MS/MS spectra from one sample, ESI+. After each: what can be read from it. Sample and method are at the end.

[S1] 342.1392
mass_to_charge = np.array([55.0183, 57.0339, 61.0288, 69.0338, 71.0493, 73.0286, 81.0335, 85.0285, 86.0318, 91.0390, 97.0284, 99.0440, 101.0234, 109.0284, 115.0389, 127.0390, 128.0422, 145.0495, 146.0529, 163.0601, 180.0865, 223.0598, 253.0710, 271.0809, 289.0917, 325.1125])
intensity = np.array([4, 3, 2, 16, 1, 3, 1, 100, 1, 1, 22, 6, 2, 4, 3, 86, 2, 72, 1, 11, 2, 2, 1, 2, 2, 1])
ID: Likely formula C12H20O10 ([M+NH4]+, ion C12H24NO10+). Confidence 1.00. RT 20 s.
Chance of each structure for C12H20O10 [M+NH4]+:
- bis-fructose 2',1:2,1'-dianhydride, OCC1OC2(COC3(CO2)OC(CO)C(O)C3O)C(O)C1O (11%)
- OCC1OC(O)C(O)C(O)C1OC1OC2COC(C2O)C1O (10%)
- OCC1OC2OCC3(OCC(O)C(O)C3O)OC2C(O)C1O (10%)
- OCC1OC2OC3C(OC(CO)C(O)C3O)OC2C(O)C1O (10%)
- OCC1OC2OCC3(OC(CO)C(O)C3O)OC2C(O)C1O (9%)
- something else (50%)
Assigned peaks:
- 163.0601 = C6H11O5+
- 145.0495 = C6H9O4+
- 127.0390 = C6H7O3+
- 109.0284 = C6H5O2+
- 99.0440 = C5H7O2+
- 97.0284 = C5H5O2+
- 85.0285 = C4H5O2+
- 69.0338 = C4H5O+
- 55.0183 = C3H3O+

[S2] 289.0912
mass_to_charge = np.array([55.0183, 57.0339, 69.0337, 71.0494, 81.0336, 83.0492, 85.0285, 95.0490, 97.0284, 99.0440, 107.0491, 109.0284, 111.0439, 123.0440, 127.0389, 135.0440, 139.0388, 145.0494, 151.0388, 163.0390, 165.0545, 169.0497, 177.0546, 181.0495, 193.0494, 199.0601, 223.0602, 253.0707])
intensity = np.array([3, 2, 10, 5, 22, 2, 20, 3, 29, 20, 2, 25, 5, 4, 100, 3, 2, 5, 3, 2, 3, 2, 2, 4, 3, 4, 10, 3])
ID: The ion is C12H17O8+. Confidence 1.00. RT 21 s.
Assigned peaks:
- 223.0602 = C11H11O5+ (CH6O3 lost)
- 145.0494 = C6H9O4+
- 127.0389 = C6H7O3+
- 123.0440 = C7H7O2+
- 111.0439 = C6H7O2+
- 109.0284 = C6H5O2+
- 99.0440 = C5H7O2+
- 97.0284 = C5H5O2+
- 85.0285 = C4H5O2+
- 81.0336 = C5H5O+
- 71.0494 = C4H7O+
- 69.0337 = C4H5O+

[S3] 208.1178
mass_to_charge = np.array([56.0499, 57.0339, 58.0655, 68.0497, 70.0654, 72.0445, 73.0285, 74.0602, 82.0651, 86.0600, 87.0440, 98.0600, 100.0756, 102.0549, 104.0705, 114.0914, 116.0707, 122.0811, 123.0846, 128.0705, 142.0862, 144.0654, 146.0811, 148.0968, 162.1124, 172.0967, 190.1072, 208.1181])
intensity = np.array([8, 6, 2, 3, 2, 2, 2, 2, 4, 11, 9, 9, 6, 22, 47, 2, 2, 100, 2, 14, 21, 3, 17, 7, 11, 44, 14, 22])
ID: Likely formula C8H17NO5 ([M+H]+, ion C8H18NO5+). Confidence 0.89. RT 21 s.
Chance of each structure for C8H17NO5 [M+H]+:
- CC(C)(NCC(O)C(O)CO)C(=O)O (14%)
- CC(O)CC(=O)NC(CO)(CO)CO (in silico) (5%)
- something else (81%)
Assigned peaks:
- 208.1181 = precursor
- 190.1072 = C8H16NO4+ (H2O lost)
- 172.0967 = C8H14NO3+ (2 H2O lost)
- 162.1124 = C7H16NO3+ (CH2O2 lost)
- 148.0968 = C6H14NO3+ (C2H4O2 lost)
- 146.0811 = C6H12NO3+ (C2H6O2 lost)
- 142.0862 = C7H12NO2+ (CH6O3 lost)
- 128.0705 = C6H10NO2+ (C2H8O3 lost)
- 122.0811 = C4H12NO3+ (C4H6O2 lost)
- 104.0705 = C4H10NO2+
- 102.0549 = C4H8NO2+
- 100.0756 = C5H10NO+
- 98.0600 = C5H8NO+
- 87.0440 = C4H7O2+
- 86.0600 = C4H8NO+
- 57.0339 = C3H5O+
- 56.0499 = C3H6N+

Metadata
Source given for the study: environmental samples
Acquired on: Q Exactive
Study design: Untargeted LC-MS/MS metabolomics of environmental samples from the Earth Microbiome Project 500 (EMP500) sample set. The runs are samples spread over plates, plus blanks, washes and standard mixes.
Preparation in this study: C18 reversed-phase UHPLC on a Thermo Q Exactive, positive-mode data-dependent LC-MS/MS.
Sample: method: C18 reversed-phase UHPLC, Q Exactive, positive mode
Project: EMP 500 Metabolomics
Tags: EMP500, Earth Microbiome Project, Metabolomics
